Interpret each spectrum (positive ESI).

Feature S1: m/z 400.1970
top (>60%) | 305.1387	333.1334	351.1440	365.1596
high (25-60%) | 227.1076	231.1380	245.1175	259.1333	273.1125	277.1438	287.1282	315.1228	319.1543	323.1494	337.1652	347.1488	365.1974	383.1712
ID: Fragments: 365.1596 C19H25O7+, 351.1440 C18H23O7+, 333.1334 C18H21O6+, 319.1543 C18H23O5+, 305.1387 C17H21O5+, 287.1282 C17H19O4+. Ion C19H30NO8+, likely [M+NH4]+ of C19H26O8; structure open. (p = 0.97). Eluted at 395 s.

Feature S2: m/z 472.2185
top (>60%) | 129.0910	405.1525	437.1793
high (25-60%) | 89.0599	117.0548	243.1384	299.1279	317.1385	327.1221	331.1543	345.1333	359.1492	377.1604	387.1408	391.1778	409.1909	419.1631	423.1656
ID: Assigned ions: 423.1656 C21H27O9+, 377.1604 C20H25O7+, 359.1492 C20H23O6+, 129.0910 C7H13O2+. Ion C22H34NO10+, likely [M+NH4]+ of C22H30O10; structure open. (p = 0.95). Eluted at 396 s.

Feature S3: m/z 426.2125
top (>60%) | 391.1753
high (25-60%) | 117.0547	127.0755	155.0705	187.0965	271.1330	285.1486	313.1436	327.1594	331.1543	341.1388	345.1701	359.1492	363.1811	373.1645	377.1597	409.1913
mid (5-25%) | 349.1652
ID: Assigned ions: 391.1753 C21H27O7+, 373.1645 C21H25O6+, 359.1492 C20H23O6+, 345.1701 C20H25O5+, 331.1543 C19H23O5+, 117.0547 C5H9O3+. Ion C21H32NO8+, likely [M+NH4]+ of C21H28O8; structure open. (p = 0.95). Eluted at 396 s.

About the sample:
Source given for the study: Ocean Environmental Samples
MS platform: Q Exactive
Sample: method: Q Exactive
Title: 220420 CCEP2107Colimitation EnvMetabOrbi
Keywords: Ocean
MassIVE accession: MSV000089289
